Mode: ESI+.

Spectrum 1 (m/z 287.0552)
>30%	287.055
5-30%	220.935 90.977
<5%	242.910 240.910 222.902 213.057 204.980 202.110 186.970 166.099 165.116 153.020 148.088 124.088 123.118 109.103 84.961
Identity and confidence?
Unknown. Elutes at 4.1 min.

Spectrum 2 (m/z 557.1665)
>30%	177.055 [C10H9O3+]
5-30%	178.058 169.050 [C8H9O4+] 145.028 [C9H5O2+]
<5%	447.354 345.104 303.085 285.075 170.053 146.032 127.039 117.091 117.033 109.028 99.044 81.034
Annotation?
Ion formula C28H29O12+; adduct and structure open. Class: Cinnamic acids and derivatives. (p = 0.91). Elutes at 4.2 min.

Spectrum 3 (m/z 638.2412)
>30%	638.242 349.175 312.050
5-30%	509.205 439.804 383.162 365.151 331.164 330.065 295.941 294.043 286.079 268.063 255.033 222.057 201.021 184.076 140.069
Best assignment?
Unassigned. Elutes at 3.9 min.

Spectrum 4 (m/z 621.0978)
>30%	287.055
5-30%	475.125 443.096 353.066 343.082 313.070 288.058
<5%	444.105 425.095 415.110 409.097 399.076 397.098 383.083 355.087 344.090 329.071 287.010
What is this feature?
No annotation. Elutes at 3.4 min.

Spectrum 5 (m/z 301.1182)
>30%	283.108 [C16H15N2O3+ (loss of H2O)] 255.113 [C15H15N2O2+ (loss of CH2O2)] 241.098 [C14H13N2O2+ (loss of C2H4O2)]
5-30%	284.113 256.121 [C15H16N2O2+•] 256.100 240.090 [C14H12N2O2+•] 227.122 213.105 153.020
<5%	283.082 242.103 226.077 210.094 184.076 177.057 135.081 123.118
Identity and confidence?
Ion formula C16H17N2O4+; adduct and structure open. (p = 1.00). Elutes at 3.1 min.

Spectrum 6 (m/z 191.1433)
>30%	191.143 [C13H19O+ (precursor)] 173.133 [C13H17+ (loss of H2O)] 135.080 [C9H11O+ (loss of C4H8)] 131.086 [C10H11+ (loss of C3H8O)] 123.081 [C8H11O+ (loss of C5H8)] 121.101 [C9H13+ (loss of C4H6O)] 109.101 [C8H13+ (loss of C5H6O)] 109.065 [C7H9O+ (loss of C6H10)] 107.086 [C8H11+ (loss of C5H8O)] 105.070 [C8H9+ (loss of C5H10O)]
5-30%	167.980 147.119 139.982 133.101 [C10H13+ (loss of C3H6O)] 133.065 [C9H9O+ (loss of C4H10)] 128.021 116.966 105.963
Annotation?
Ion formula C13H19O+; adduct and structure open. (p = 0.99). Elutes at 3.2 min.

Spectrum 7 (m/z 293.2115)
>30%	275.200 [C18H27O2+ (loss of H2O)] 107.086 [C8H11+ (loss of C10H18O3)] 95.086 [C7H11+ (loss of C11H18O3)] 81.071 [C6H9+]
5-30%	293.216 276.204 257.190 [C18H25O+ (loss of 2 H2O)] 147.117 [C11H15+ (loss of C7H14O3)] 145.101 [C11H13+ (loss of C7H16O3)] 133.101 [C10H13+ (loss of C8H16O3)] 121.103 119.087 109.103 109.065 [C7H9O+ (loss of C11H20O2)] 105.070 [C8H9+ (loss of C10H20O3)] 93.070 [C7H9+] 83.086 [C6H11+] 79.055 [C6H7+]
Identity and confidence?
Ion formula C18H29O3+; adduct and structure open. (p = 1.00). Elutes at 3.6 min.

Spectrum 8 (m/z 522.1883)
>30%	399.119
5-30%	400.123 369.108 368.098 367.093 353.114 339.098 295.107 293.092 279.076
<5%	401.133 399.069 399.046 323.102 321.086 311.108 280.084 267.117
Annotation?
Unassigned. Elutes at 3.5 min.

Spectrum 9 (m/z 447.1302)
>30%	397.092 [C21H17O8+ (loss of CH6O2)] 380.086 379.081 [C21H15O7+ (loss of CH8O3)] 287.054 [C15H11O6+ (loss of C7H12O4)]
5-30%	415.109 353.065 [C19H13O7+ (loss of C3H10O3)] 351.093 337.077 313.075 299.060 133.066
<5%	398.100 325.074 323.059 315.051 313.040 168.159 81.071
Best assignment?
C22H23O10+; most likely C22H22O10 as [M+H]+. No structure assigned. (p = 0.92). Elutes at 3.5 min.

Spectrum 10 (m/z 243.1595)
>30%	211.133 [C12H19O3+ (loss of CH4O)] 193.122 [C12H17O2+ (loss of CH6O2)] 175.112 [C12H15O+ (loss of CH8O3)] 147.117 [C11H15+ (loss of C2H8O4)] 95.049 [C6H7O+ (loss of C7H16O3)] 81.070 [C6H9+ (loss of C7H14O4)] 81.034 [C5H5O+ (loss of C8H18O3)]
5-30%	194.128 157.103 149.098 131.087 121.102 119.086 [C9H11+ (loss of C4H12O4)] 111.082 105.071 [C8H9+ (loss of C5H14O4)] 102.056 91.055 [C7H7+ (loss of C6H16O4)] 83.086 [C6H11+ (loss of C7H12O4)]
What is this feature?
C13H23O4+; most likely C13H22O4 as [M+H]+. No structure assigned. (p = 0.95). Elutes at 3.6 min.

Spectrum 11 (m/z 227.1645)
>30%	175.148 109.101 [C8H13+ (loss of C5H10O3)] 95.086 [C7H11+ (loss of C6H12O3)] 90.977 83.086 [C6H11+ (loss of C7H12O3)] 81.070 [C6H9+ (loss of C7H14O3)]
5-30%	193.159 163.942 162.008 137.098 133.101 [C10H13+ (loss of C3H10O3)] 119.086 [C9H11+ (loss of C4H12O3)] 111.081 [C7H11O+ (loss of C6H12O2)] 107.087 97.101 [C7H13+ (loss of C6H10O3)] 97.066 [C6H9O+ (loss of C7H14O2)] 93.070 [C7H9+ (loss of C6H14O3)] 84.960
Annotation?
Ion formula C13H23O3+; adduct and structure open. (p = 1.00). Elutes at 4.1 min.

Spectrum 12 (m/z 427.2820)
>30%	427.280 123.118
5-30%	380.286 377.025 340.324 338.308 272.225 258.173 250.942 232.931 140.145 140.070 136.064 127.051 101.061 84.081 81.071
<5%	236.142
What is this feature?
No confident match or formula. Elutes at 3.9 min.

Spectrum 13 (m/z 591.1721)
>30%	445.113 [C22H21O10+ (loss of C6H10O4)] 427.103 [C22H19O9+ (loss of C6H12O5)] 409.092 [C22H17O8+ (loss of C6H14O6)] 381.097 [C21H17O7+] 343.081 [C18H15O7+] 313.070 [C17H13O6+] 85.029 [C4H5O2+]
5-30%	446.117 428.106 410.095 383.076 [C20H15O8+] 367.081 [C20H15O7+] 353.103 [C20H17O6+] 339.086 [C19H15O6+] 337.071 [C19H13O6+] 325.071 [C18H13O6+] 314.074 301.070 [C16H13O6+]
What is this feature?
Level 3: related to the [M+H]+ ion of Cassiaoccidentalin A, CC1OC(c2c(O)cc3oc(-c4ccc(O)cc4)cc(=O)c3c2O)C(OC2OC(C)C(O)C(O)C2O)C(=O)C1O, with +CH2O (+30.0106 Da). Ion C28H31O14+, neutral C28H30O14. The scaffold is a hypothesis. Elutes at 3.1 min.

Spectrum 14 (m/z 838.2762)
>30%	177.055 [C10H9O3+]
5-30%	303.086 [C16H15O6+] 178.059 145.030 109.029 [C6H5O2+]
<5%	736.394 515.164 447.347 267.331 110.890 81.885
Annotation?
Smiglaside C (Not validated), COc1cc(C=CC(=O)OCC2OC(CO)(OC3OC(COC(C)=O)C(OC(C)=O)C(O)C3OC(C)=O)C(OC(=O)C=Cc3ccc(O)c(OC)c3)C2O)ccc1O or a close isomer (C38H44O20, [M+NH4]+). Class: Carboxylic acids and derivatives. (p = 0.98). Elutes at 3.7 min.
Candidates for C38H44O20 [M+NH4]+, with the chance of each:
- 35% Smiglaside C (Not validated), COc1cc(C=CC(=O)OCC2OC(CO)(OC3OC(COC(C)=O)C(OC(C)=O)C(O)C3OC(C)=O)C(OC(=O)C=Cc3ccc(O)c(OC)c3)C2O)ccc1O
- 3% COc1cc(C=CC(=O)OCC2OC(COC(C)=O)(OC3OC(COC(C)=O)C(O)C(O)C3O)C(OC(=O)C=Cc3ccc(O)c(OC)c3)C2OC(C)=O)ccc1O
- 62% none of these

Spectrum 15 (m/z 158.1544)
>30%	158.154 [C9H20NO+ (precursor)] 102.091 [C5H12NO+ (loss of C4H8)]
<5%	153.956 146.961 135.945 131.974 128.951 125.961 125.003 117.960 116.107 113.964 106.992 103.095 97.008 90.977
Which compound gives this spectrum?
C9H20NO+; most likely C9H19NO as [M+H]+. No structure assigned. (p = 0.97). Elutes at 4.0 min.

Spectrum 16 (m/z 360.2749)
>30%	275.200 [C18H27O2+ (loss of CH11NO3)] 227.164 [C13H23O3+ (loss of C6H15NO2)] 195.138 [C12H19O2+ (loss of C7H19NO3)] 173.117 [C9H17O3+ (loss of C10H21NO2)] 159.117 [C12H15+] 135.119 133.102 [C10H13+] 125.096 [C8H13O+] 121.101 [C9H13+] 109.101 [C8H13+] 107.086 [C8H11+] 95.086 [C7H11+] 93.070 [C7H9+] 81.070 [C6H9+] 79.054 [C6H7+]
5-30%	177.128 [C12H17O+ (loss of C7H21NO4)] 149.132 [C11H17+] 97.102
Which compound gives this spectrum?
C19H38NO5+; most likely C19H34O5 as [M+NH4]+. No structure assigned. (p = 0.92). Elutes at 4.1 min.

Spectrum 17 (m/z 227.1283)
>30%	227.128 [C12H19O4+ (precursor)] 163.112 [C11H15O+ (loss of CH2O2 + H2O)] 145.101 [C11H13+ (loss of CH6O4)] 135.117 [C10H15+ (loss of C2H4O4)] 95.086 [C7H11+ (loss of C5H8O4)]
5-30%	181.122 [C11H17O2+ (loss of CH2O2)] 164.115 136.120 127.112 [C8H15O+ (loss of C4H4O3)] 121.101 [C9H13+ (loss of C3H6O4)] 119.085 [C9H11+ (loss of C3H8O4)] 109.101 [C8H13+ (loss of C4H6O4)] 107.086 [C8H11+ (loss of C4H8O4)] 107.049 [C7H7O+ (loss of C5H12O3)] 93.070 [C7H9+ (loss of C5H10O4)] 83.086 [C6H11+ (loss of C6H8O4)] 81.070 [C6H9+ (loss of C6H10O4)] 79.054 [C6H7+ (loss of C6H12O4)]
Identity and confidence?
C12H19O4+; most likely C12H18O4 as [M+H]+. No structure assigned. (p = 0.91). Elutes at 3.3 min.

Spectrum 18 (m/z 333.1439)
>30%	301.117 [C16H17N2O4+ (loss of CH4O)] 283.108 [C16H15N2O3+ (loss of CH6O2)] 255.113 [C15H15N2O2+ (loss of C2H6O3)] 241.097 [C14H13N2O2+ (loss of C3H8O3)]
5-30%	317.190 302.125 284.112 256.120 [C15H16N2O2+•] 227.121 202.110 173.073 123.118 [C9H15+]
<5%	315.170 242.103 202.093 118.087 [C5H12NO2+] 102.092 81.071
What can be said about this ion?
C17H21N2O5+; most likely C17H20N2O5 as [M+H]+. No structure assigned. (p = 0.93). Elutes at 3.1 min.

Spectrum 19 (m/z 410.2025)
>30%	145.050 [C6H9O4+] 127.039 [C6H7O3+] 109.029 [C6H5O2+] 105.018 [C3H5O4+] 97.029 [C5H5O2+] 85.029 [C4H5O2+]
5-30%	231.054 159.029 [C6H7O5+] 128.044 108.046 99.044 [C5H7O2+] 87.008 [C3H3O3+] 81.034 [C5H5O+]
<5%	249.063 248.080 213.042 184.076 [C12H10NO+] 126.056
Best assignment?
C17H32NO10+; most likely C17H28O10 as [M+NH4]+. No structure assigned. (p = 0.91). Elutes at 3.4 min.
Candidates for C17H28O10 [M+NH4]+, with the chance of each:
- 19% CCCCCCCC(=O)OC1OC(COC(=O)CC(=O)O)C(O)C(O)C1O (in silico)
- 81% none of these

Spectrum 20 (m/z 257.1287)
>30%	257.128 [C15H17N2O2+ (precursor)] 242.105 [C14H14N2O2+•] 229.133 [C14H17N2O+ (loss of CO)] 229.098 [C13H13N2O2+ (loss of C2H4)] 228.089 [C13H12N2O2+•]
5-30%	243.108 241.097 [C14H13N2O2+ (loss of CH4)] 240.102 [C15H14NO2+ (loss of NH3)] 239.118 [C15H15N2O+ (loss of H2O)] 230.137 230.117 [C14H16NO2+ (loss of HCN)] 214.107 213.066 [C12H9N2O2+ (loss of C3H8)] 212.107 [C14H14NO+ (loss of CH3NO)] 201.139 [C13H17N2+ (loss of C2O2)] 200.094 [C12H12N2O+•] 197.084 [C13H11NO+•] 184.112 [C13H14N+ (loss of C2H3NO2)]
Which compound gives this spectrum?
Ion formula C15H17N2O2+; adduct and structure open. (p = 1.00). Elutes at 3.6 min.

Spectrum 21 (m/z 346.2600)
>30%	305.089 275.200 [C18H27O2+ (loss of H9NO3)] 195.138 173.118 [C9H17O3+ (loss of C9H19NO2)] 173.012 155.107 [C9H15O2+ (loss of C9H21NO3)] 133.101 [C10H13+] 109.101 [C8H13+] 107.086 [C8H11+] 95.086 [C7H11+] 81.070 [C6H9+]
5-30%	191.023 159.117 [C12H15+ (loss of C6H21NO5)] 149.133 [C11H17+ (loss of C7H19NO5)] 125.098 119.086 [C9H11+] 97.102 93.070 [C7H9+]
Best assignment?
C18H36NO5+; most likely C18H32O5 as [M+NH4]+. No structure assigned. Class: Fatty Acyls. (p = 0.96). Elutes at 3.6 min.

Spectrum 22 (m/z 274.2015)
>30%	225.149 [C13H21O3+ (loss of CH7NO)] 193.122 [C12H17O2+ (loss of C2H11NO2)]
5-30%	232.932 226.156 210.954 194.126 175.112 [C12H15O+ (loss of C2H13NO3)] 157.101 [C12H13+ (loss of C2H15NO4)] 149.098 147.117 [C11H15+ (loss of C3H13NO4)] 133.101 [C10H13+ (loss of C4H15NO4)] 131.086 [C10H11+ (loss of C4H17NO4)] 119.086 [C9H11+ (loss of C5H17NO4)] 111.080 [C7H11O+ (loss of C7H17NO3)] 95.049 [C6H7O+ (loss of C8H21NO3)] 91.054 [C7H7+ (loss of C7H21NO4)] 83.086 [C6H11+ (loss of C8H17NO4)] 81.034 [C5H5O+ (loss of C9H23NO3)]
Annotation?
C14H28NO4+; most likely C14H24O4 as [M+NH4]+. No structure assigned. (p = 0.98). Elutes at 3.8 min.
Candidates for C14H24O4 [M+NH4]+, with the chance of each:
- 21% methyl 7-(2-methoxy-5-oxocyclopentyl)heptanoate, COC(=O)CCCCCCC1C(=O)CCC1OC
- 9% dimethyl (E)-dodec-2-enedioate, COC(=O)C=CCCCCCCCCC(=O)OC
- 70% none of these

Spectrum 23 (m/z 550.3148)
>30%	184.073 [C5H15NO4P+]
5-30%	185.077 86.097 [C5H12N+]
<5%	550.314 [C26H49NO9P+ (precursor)] 147.044 [C9H7O2+] 125.000 [C2H6O4P+] 104.107
What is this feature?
Ion formula C26H49NO9P+; adduct and structure open. (p = 0.92). Elutes at 4.1 min.

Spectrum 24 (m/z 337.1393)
>30%	319.129 [C16H19N2O5+ (loss of H2O)] 199.108 [C9H15N2O3+ (loss of C7H6O3)] 182.081 [C9H12NO3+ (loss of C7H9NO3)] 154.086 [C8H12NO2+ (loss of C8H9NO4)]
5-30%	320.132 200.111 178.050 [C9H8NO3+ (loss of C7H13NO3)] 167.082 [C8H11N2O2+ (loss of C8H10O4)] 166.052 156.102 [C8H14NO2+ (loss of C8H7NO4)] 144.102 [C7H14NO2+ (loss of C9H7NO4)] 140.071 [C7H10NO2+ (loss of C9H11NO4)] 138.093 128.071 [C6H10NO2+] 121.030 98.060 [C5H8NO+] 94.066 [C6H8N+] 85.065 [C5H9O+]
What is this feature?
Formula C16H20N2O6 ([M+H]+), rings plus double bonds: 8. No structure assigned. Elutes at 3.1 min.

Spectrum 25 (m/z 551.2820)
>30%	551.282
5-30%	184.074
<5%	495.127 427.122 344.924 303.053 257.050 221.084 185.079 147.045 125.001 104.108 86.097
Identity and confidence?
No annotation. Elutes at 4.0 min.

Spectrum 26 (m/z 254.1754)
>30%	236.165 [C14H22NO2+ (loss of H2O)] 167.094 [C9H13NO2+•] 136.076 [C8H10NO+ (loss of C6H14O2)]
5-30%	250.939 237.168 232.928 204.139 [C13H18NO+ (loss of CH6O2)] 168.098 150.128 [C10H16N+ (loss of C4H8O3)] 140.071 [C7H10NO2+ (loss of C7H14O)] 137.085 122.060 [C7H8NO+ (loss of C7H16O2)]
<5%	254.179 208.170 [C13H22NO+ (loss of CH2O2)] 204.933 176.938 176.143 [C12H18N+ (loss of C2H6O3)] 84.960
Best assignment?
C14H24NO3+; most likely C14H23NO3 as [M+H]+. No structure assigned. (p = 0.95). Elutes at 3.4 min.

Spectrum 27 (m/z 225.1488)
>30%	193.122 [C12H17O2+ (loss of CH4O)] 162.007 95.049 [C6H7O+ (loss of C7H14O2)] 83.086 [C6H11+ (loss of C7H10O3)] 81.034 [C5H5O+ (loss of C8H16O2)]
5-30%	194.126 175.112 [C12H15O+ (loss of CH6O2)] 157.101 [C12H13+ (loss of CH8O3)] 147.117 [C11H15+ (loss of C2H6O3)] 133.101 [C10H13+ (loss of C3H8O3)] 131.086 [C10H11+ (loss of C3H10O3)] 119.086 [C9H11+ (loss of C4H10O3)] 111.080 [C7H11O+ (loss of C6H10O2)] 105.070 [C8H9+ (loss of C5H12O3)] 91.054 [C7H7+ (loss of C6H14O3)] 84.960 83.049 [C5H7O+ (loss of C8H14O2)] 81.070 [C6H9+ (loss of C7H12O3)]
What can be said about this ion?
C13H21O3+; most likely C13H20O3 as [M+H]+. No structure assigned. (p = 0.99). Elutes at 3.9 min.
Candidates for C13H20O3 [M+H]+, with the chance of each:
- 35% methyl 8-(furan-2-yl)octanoate, COC(=O)CCCCCCCc1ccco1
- 65% none of these

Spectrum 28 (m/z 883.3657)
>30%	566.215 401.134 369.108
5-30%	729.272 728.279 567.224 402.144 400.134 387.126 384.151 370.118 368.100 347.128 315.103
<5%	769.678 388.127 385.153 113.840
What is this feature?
No annotation. Elutes at 3.3 min.

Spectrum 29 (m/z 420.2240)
>30%	81.070 [C6H9+]
5-30%	145.050 [C6H9O4+] 137.133 [C10H17+] 135.044 [C8H7O2+] 127.039 [C6H7O3+] 105.018 [C3H5O4+] 97.029 [C5H5O2+] 95.086 [C7H11+] 85.029 [C4H5O2+] 82.074
<5%	231.051 [C9H11O7+ (loss of C10H23NO2)] 138.136 109.030 99.045 87.009 79.054 [C6H7+]
What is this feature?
C19H34NO9+; most likely C19H30O9 as [M+NH4]+. No structure assigned. (p = 0.98). Elutes at 3.6 min.
Candidates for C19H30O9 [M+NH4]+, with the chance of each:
- 44% C=CC(C)(CCC=C(C)C)OC1OC(COC(=O)CC(=O)O)C(O)C(O)C1O
- 33% CC(C)=CCCC(C)=CCOC1OC(COC(=O)CC(=O)O)C(O)C(O)C1O
- 23% none of these

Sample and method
Species: Zea mays with Bacillus subtilis
Acquired on: Q-Exactive
Preparation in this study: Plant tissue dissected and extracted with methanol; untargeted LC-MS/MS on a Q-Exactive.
Treatment: Bacillus subtilis inoculation
Material: corn plant tissue
Extract: methanol
Project: Corn-Bacillus Interaction V
